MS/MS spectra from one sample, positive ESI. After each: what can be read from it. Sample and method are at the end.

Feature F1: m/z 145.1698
Tall (> 33 %) at m/z 100.1124 [C6H14N+ loss of C2H7N].
Medium (8–33 %) at m/z 128.0192 / 123.9644 / 122.0192 / 121.9663 / 84.9602.
Short (≤ 8 %) at m/z 118.9675 / 118.0350 / 101.1158 / 72.0815 [C4H10N+ loss of C4H11N].
Result: C8H21N2+; most likely C8H20N2 as [M+H]+. No structure assigned. (p = 0.90). RT = 77 s.
Chance of each structure for C8H20N2 [M+H]+: N,N'-diethylbutane-1,4-diamine, CCNCCCCNCC (30%); not listed (70%)

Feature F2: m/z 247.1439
Tall (> 33 %) at m/z 188.0704 [C11H10NO2+ loss of C3H9N] / 146.0599 [C9H8NO+ loss of C5H11NO] / 60.0815 [C3H10N+ protonated trimethylamine].
Medium (8–33 %) at m/z 224.9272 / 189.0737 / 124.0870.
Short (≤ 8 %) at m/z 247.1440 [precursor] / 203.8304 / 147.0634 / 144.0806 [C10H10N+ loss of C4H9NO2].
Result: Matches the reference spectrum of Hypaphorine. Formula C14H18N2O2, ion [M+H]+, structure C[N+](C)(C)C(Cc1c[nH]c2ccccc12)C(=O)[O-]. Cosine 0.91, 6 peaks. RT = 83 s

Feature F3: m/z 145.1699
Tall (> 33 %) at m/z 100.1124 [C6H14N+ loss of C2H7N].
Medium (8–33 %) at m/z 128.0192 / 122.0193 / 121.9662 / 84.9602.
Short (≤ 8 %) at m/z 123.9646 / 118.9675 / 118.0653 / 101.1158 / 100.0760.
Result: C8H21N2+; most likely C8H20N2 as [M+H]+. No structure assigned. Class: Organonitrogen compounds. (p = 0.90). RT = 88 s.
Chance of each structure for C8H20N2 [M+H]+: N,N'-diethylbutane-1,4-diamine, CCNCCCCNCC (30%); not listed (70%)

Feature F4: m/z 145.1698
Tall (> 33 %) at m/z 100.1125 [C6H14N+ loss of C2H7N].
Medium (8–33 %) at m/z 123.9645 / 122.0195 / 121.9663 / 84.9601.
Short (≤ 8 %) at m/z 128.0193 / 115.0392 / 101.1158 / 100.0761 / 72.0815 [C4H10N+ loss of C4H11N].
Result: C8H21N2+; most likely C8H20N2 as [M+H]+. No structure assigned. (p = 0.91). RT = 119 s.
Chance of each structure for C8H20N2 [M+H]+: N,N'-diethylbutane-1,4-diamine, CCNCCCCNCC (27%); not listed (73%)

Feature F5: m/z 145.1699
Tall (> 33 %) at m/z 100.1124 [C6H14N+ loss of C2H7N].
Medium (8–33 %) at m/z 123.9645 / 122.0193 / 121.9663 / 84.9602.
Short (≤ 8 %) at m/z 128.0195 / 103.9560 / 101.1158 / 100.0760 / 72.0814 [C4H10N+ loss of C4H11N].
Result: C8H21N2+; most likely C8H20N2 as [M+H]+. No structure assigned. (p = 0.92). RT = 129 s.
Chance of each structure for C8H20N2 [M+H]+: N,N'-diethylbutane-1,4-diamine, CCNCCCCNCC (28%); not listed (72%)

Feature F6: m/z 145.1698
Tall (> 33 %) at m/z 100.1124 [C6H14N+ loss of C2H7N].
Medium (8–33 %) at m/z 123.9642 / 121.9662 / 84.9602.
Short (≤ 8 %) at m/z 122.0193 / 103.9557 / 101.1158 / 100.0760 / 72.0813 [C4H10N+ loss of C4H11N] / 62.9298.
Result: C8H21N2+; most likely C8H20N2 as [M+H]+. No structure assigned. Class: Organonitrogen compounds. (p = 0.92). RT = 140 s.
Chance of each structure for C8H20N2 [M+H]+: N,N'-diethylbutane-1,4-diamine, CCNCCCCNCC (28%); not listed (72%)

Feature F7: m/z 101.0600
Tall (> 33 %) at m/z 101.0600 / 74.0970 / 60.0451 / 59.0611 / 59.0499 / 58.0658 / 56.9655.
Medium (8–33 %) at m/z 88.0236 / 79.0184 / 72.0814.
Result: No confident match or formula. RT = 162 s

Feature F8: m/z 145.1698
Tall (> 33 %) at m/z 100.1124 [C6H14N+ loss of C2H7N].
Medium (8–33 %) at m/z 123.9644 / 121.9662 / 101.1157 / 84.9602.
Short (≤ 8 %) at m/z 127.1118 / 122.0193 / 103.9558 / 100.0760 / 62.9298.
Result: C8H21N2+; most likely C8H20N2 as [M+H]+. No structure assigned. (p = 0.93). RT = 163 s.
Chance of each structure for C8H20N2 [M+H]+: N,N'-diethylbutane-1,4-diamine, CCNCCCCNCC (28%); not listed (72%)

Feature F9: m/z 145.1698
Tall (> 33 %) at m/z 100.1124 [C6H14N+ loss of C2H7N].
Medium (8–33 %) at m/z 123.9644 / 121.9662 / 118.0652 / 101.1158.
Short (≤ 8 %) at m/z 103.9559 / 100.0760 / 84.9601 / 72.0815 [C4H10N+ loss of C4H11N] / 58.0658 [C3H8N+ loss of C5H13N].
Result: C8H21N2+; most likely C8H20N2 as [M+H]+. No structure assigned. (p = 0.91). RT = 174 s.
Chance of each structure for C8H20N2 [M+H]+: N,N'-diethylbutane-1,4-diamine, CCNCCCCNCC (27%); not listed (73%)

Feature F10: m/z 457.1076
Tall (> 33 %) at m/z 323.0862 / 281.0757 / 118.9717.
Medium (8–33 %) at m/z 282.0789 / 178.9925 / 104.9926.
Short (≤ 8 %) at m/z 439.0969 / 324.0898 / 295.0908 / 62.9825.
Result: Unknown. RT = 181 s

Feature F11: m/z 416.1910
Tall (> 33 %) at m/z 177.1273 [C12H17O+].
Medium (8–33 %) at m/z 220.0344 / 205.1222 [C13H17O2+] / 178.1306 / 163.0753 [C10H11O2+] / 159.1167 [C12H15+].
Short (≤ 8 %) at m/z 223.1331 [C13H19O3+ loss of C6H11NO6] / 160.1200 / 141.0182 [C6H5O4+] / 71.0862.
Result: C19H30NO9+; most likely C19H26O9 as [M+NH4]+. No structure assigned. (p = 0.98). RT = 183 s

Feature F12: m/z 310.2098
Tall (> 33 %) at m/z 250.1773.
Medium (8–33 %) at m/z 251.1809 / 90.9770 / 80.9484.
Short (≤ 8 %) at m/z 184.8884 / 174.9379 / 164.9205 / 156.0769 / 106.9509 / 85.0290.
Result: Unknown. RT = 198 s

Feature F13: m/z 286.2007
Tall (> 33 %) at m/z 286.2005 [precursor] / 85.0289 [C4H5O2+].
Medium (8–33 %) at m/z 227.1278 [C12H19O4+ loss of C3H9N] / 90.9769 / 82.9454 / 80.9484 / 60.0816 [C3H10N+].
Short (≤ 8 %) at m/z 264.1803 / 216.1066 / 125.0965 [C8H13O+ loss of C7H15NO3].
Result: acylcarnitine; CAR 8:1; C15H27NO4; [M+H]+. The chain is known only by its carbons and double bonds. RT = 199 s

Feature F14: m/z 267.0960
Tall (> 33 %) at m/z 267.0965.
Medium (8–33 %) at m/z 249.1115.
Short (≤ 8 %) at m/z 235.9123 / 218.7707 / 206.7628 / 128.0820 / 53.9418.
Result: Unknown. RT = 207 s

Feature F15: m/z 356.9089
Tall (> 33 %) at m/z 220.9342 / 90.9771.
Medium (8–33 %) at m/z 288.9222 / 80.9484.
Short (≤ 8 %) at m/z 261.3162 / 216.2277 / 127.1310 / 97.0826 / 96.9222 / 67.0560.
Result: No annotation. RT = 210 s

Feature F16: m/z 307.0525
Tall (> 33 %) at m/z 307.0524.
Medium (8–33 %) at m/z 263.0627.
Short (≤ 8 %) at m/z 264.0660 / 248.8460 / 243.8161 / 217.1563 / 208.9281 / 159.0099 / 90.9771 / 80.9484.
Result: Unknown. RT = 235 s

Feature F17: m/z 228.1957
Tall (> 33 %) at m/z 175.1480 [C13H19+ loss of 2 H2O + NH3] / 109.1014 [C8H13+ loss of C5H13NO2] / 95.0859 [C7H11+ loss of C6H15NO2] / 83.0861 [C6H11+ loss of C7H15NO2] / 81.0704 [C6H9+ loss of C7H17NO2].
Medium (8–33 %) at m/z 193.1583 [C13H21O+ loss of H2O + NH3] / 97.1017 [C7H13+ loss of C6H13NO2] / 90.9771 / 69.0705 [C5H9+ loss of C8H17NO2] / 67.0550 [C5H7+ loss of C8H19NO2].
Result: Composition C13H26NO2+; not identified further. (p = 1.00). RT = 236 s

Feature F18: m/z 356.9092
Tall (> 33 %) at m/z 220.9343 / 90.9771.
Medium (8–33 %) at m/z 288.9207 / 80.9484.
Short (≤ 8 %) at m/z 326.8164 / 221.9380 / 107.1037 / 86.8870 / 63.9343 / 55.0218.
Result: No confident match or formula. RT = 238 s

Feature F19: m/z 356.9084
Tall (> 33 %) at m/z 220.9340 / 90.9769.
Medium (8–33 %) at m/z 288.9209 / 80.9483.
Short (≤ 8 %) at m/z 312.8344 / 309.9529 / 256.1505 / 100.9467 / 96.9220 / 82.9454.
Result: Unknown. RT = 249 s

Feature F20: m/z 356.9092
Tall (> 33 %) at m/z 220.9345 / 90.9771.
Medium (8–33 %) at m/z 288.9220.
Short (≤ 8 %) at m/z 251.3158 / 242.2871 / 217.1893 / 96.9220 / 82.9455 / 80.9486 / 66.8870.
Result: Unassigned. RT = 263 s

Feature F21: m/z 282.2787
Tall (> 33 %) at m/z 282.2787 [precursor] / 240.2685 [C16H34N+ loss of C2H2O].
Medium (8–33 %) at m/z 109.1015 [C8H13+ loss of C10H23NO] / 97.1015 [C7H13+ loss of C11H23NO] / 85.1017 [C6H13+ loss of C12H23NO] / 83.0861 [C6H11+ loss of C12H25NO] / 80.9484 / 69.0706 [C5H9+] / 60.0451 [C2H6NO+] / 57.0707 [C4H9+].
Result: Composition C18H36NO+; not identified further. (p = 1.00). RT = 288 s.
Chance of each structure: N-[(E)-hexadec-2-enyl]acetamide, CCCCCCCCCCCCCC=CCNC(C)=O as [M+H]+ (44%); N-[(2S,3R)-3-hydroxyhexadecan-2-yl]acetamide, CCCCCCCCCCCCCC(O)C(C)NC(C)=O as [M+H-H2O]+ (8%); not listed (48%)

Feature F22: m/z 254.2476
Tall (> 33 %) at m/z 254.2476 [precursor] / 212.2370 [C14H30N+ loss of C2H2O] / 69.0705 [C5H9+ loss of C11H23NO].
Medium (8–33 %) at m/z 128.9537 / 109.1013 [C8H13+ loss of C8H19NO] / 97.1016 [C7H13+ loss of C9H19NO] / 95.0858 [C7H11+ loss of C9H21NO] / 83.0860 [C6H11+ loss of C10H21NO] / 80.9484 / 60.0451 [C2H6NO+ loss of C14H26].
Result: Composition C16H32NO+; not identified further. (p = 1.00). RT = 290 s.
Chance of each structure: N-[(Z)-tetradec-9-enyl]acetamide, CCCCC=CCCCCCCCCNC(C)=O as [M+H]+ (12%); N-(3-hydroxytetradecan-2-yl)acetamide, CCCCCCCCCCCC(O)C(C)NC(C)=O as [M+H-H2O]+ (7%); not listed (81%)

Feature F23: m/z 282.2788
Tall (> 33 %) at m/z 282.2788 [precursor] / 240.2682 [C16H34N+ loss of C2H2O].
Medium (8–33 %) at m/z 97.1015 [C7H13+ loss of C11H23NO] / 90.9773 / 83.0860 [C6H11+ loss of C12H25NO] / 71.0863 [C5H11+] / 69.0706 [C5H9+] / 60.0451 [C2H6NO+] / 57.0707 [C4H9+] / 55.0551 [C4H7+].
Result: Composition C18H36NO+; not identified further. (p = 1.00). RT = 309 s.
Chance of each structure: N-[(E)-hexadec-2-enyl]acetamide, CCCCCCCCCCCCCC=CCNC(C)=O as [M+H]+ (44%); N-[(2S,3R)-3-hydroxyhexadecan-2-yl]acetamide, CCCCCCCCCCCCCC(O)C(C)NC(C)=O as [M+H-H2O]+ (8%); not listed (48%)

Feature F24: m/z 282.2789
Tall (> 33 %) at m/z 282.2788 [precursor].
Medium (8–33 %) at m/z 240.2686 [C16H34N+ loss of C2H2O] / 111.1172 [C8H15+ loss of C10H21NO] / 97.1017 [C7H13+ loss of C11H23NO] / 90.9773 / 83.0862 [C6H11+ loss of C12H25NO] / 80.9485 / 69.0705 [C5H9+] / 60.0452 [C2H6NO+] / 57.0707 [C4H9+].
Result: Composition C18H36NO+; not identified further. (p = 1.00). RT = 330 s.
Chance of each structure: CCCCCCC=CCCCCCCCCNC(C)=O as [M+H]+ (in silico) (8%); N-[(2S,3R)-3-hydroxyhexadecan-2-yl]acetamide, CCCCCCCCCCCCCC(O)C(C)NC(C)=O as [M+H-H2O]+ (4%); not listed (88%)

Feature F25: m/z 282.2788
Tall (> 33 %) at m/z 282.2788 [precursor].
Medium (8–33 %) at m/z 240.2685 [C16H34N+ loss of C2H2O] / 111.1172 [C8H15+ loss of C10H21NO] / 97.1017 [C7H13+ loss of C11H23NO] / 90.9772 / 83.0861 [C6H11+ loss of C12H25NO] / 80.9485 / 69.0706 [C5H9+] / 60.0452 [C2H6NO+] / 55.0550 [C4H7+].
Result: Composition C18H36NO+; not identified further. (p = 1.00). RT = 341 s

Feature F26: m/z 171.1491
Tall (> 33 %) at m/z 171.1490 [precursor] / 100.1124 [C6H14N+ loss of C3H5NO] / 89.0714 [C3H9N2O+ loss of C6H10].
Medium (8–33 %) at m/z 149.9402 / 131.9299 / 128.1435 [C8H18N+ loss of HNCO] / 90.9037 / 88.9530 / 72.0450 [C3H6NO+ loss of C6H13N].
Short (≤ 8 %) at m/z 101.1158.
Result: C9H19N2O+; most likely C9H18N2O as [M+H]+. No structure assigned. (p = 0.90). RT = 352 s.
Chance of each structure for C9H18N2O [M+H]+: 2-amino-N-cyclohexylpropanamide, CC(N)C(=O)NC1CCCCC1 (21%); not listed (79%)

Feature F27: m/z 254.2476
Tall (> 33 %) at m/z 254.2474 [precursor] / 212.2370 [C14H30N+ loss of C2H2O].
Medium (8–33 %) at m/z 128.9534 / 111.1170 [C8H15+ loss of C8H17NO] / 97.1015 [C7H13+ loss of C9H19NO] / 90.9770 / 83.0860 [C6H11+ loss of C10H21NO] / 69.0705 [C5H9+ loss of C11H23NO] / 60.0451 [C2H6NO+ loss of C14H26] / 57.0706 [C4H9+ loss of C12H23NO].
Result: Composition C16H32NO+; not identified further. (p = 1.00). RT = 383 s.
Chance of each structure: N-[(Z)-tetradec-9-enyl]acetamide, CCCCC=CCCCCCCCCNC(C)=O as [M+H]+ (12%); N-(3-hydroxytetradecan-2-yl)acetamide, CCCCCCCCCCCC(O)C(C)NC(C)=O as [M+H-H2O]+ (7%); not listed (81%)

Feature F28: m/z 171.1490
Tall (> 33 %) at m/z 171.1490 [precursor] / 149.9402 / 100.1124 [C6H14N+ loss of C3H5NO] / 89.0714 [C3H9N2O+ loss of C6H10].
Medium (8–33 %) at m/z 131.9298 / 130.0612 / 128.1435 [C8H18N+ loss of HNCO] / 109.1014 [C8H13+ loss of CH6N2O] / 72.0450 [C3H6NO+ loss of C6H13N].
Short (≤ 8 %) at m/z 90.9037.
Result: C9H19N2O+; most likely C9H18N2O as [M+H]+. No structure assigned. (p = 0.90). RT = 395 s.
Chance of each structure for C9H18N2O [M+H]+: 2-amino-N-cyclohexylpropanamide, CC(N)C(=O)NC1CCCCC1 (21%); not listed (79%)

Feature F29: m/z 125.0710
Tall (> 33 %) at m/z 125.0710 [precursor].
Medium (8–33 %) at m/z 84.0449 [C4H6NO+ loss of C2H3N].
Short (≤ 8 %) at m/z 107.0607 / 85.0482 / 83.0609 [C4H7N2+ loss of C2H2O].
Result: Composition C6H9N2O+; not identified further. (p = 1.00). RT = 418 s

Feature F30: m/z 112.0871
Tall (> 33 %) at m/z 112.0871 [precursor] / 70.0657 [C4H8N+ loss of CH2N2].
Medium (8–33 %) at m/z 98.0076 / 96.0812 / 95.0607 [C5H7N2+ loss of NH3] / 89.0024 / 83.0609 [C4H7N2+ loss of CH3N] / 71.0610 [C3H7N2+ loss of C2H3N] / 69.0453 [C3H5N2+ loss of C2H5N].
Short (≤ 8 %) at m/z 59.0611 [C2H7N2+ loss of C3H3N].
Result: Composition C5H10N3+; not identified further. (p = 1.00). RT = 424 s

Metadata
Organism: Homo sapiens
Mass spectrometer: Q Exactive
Material: blood plasma
Project: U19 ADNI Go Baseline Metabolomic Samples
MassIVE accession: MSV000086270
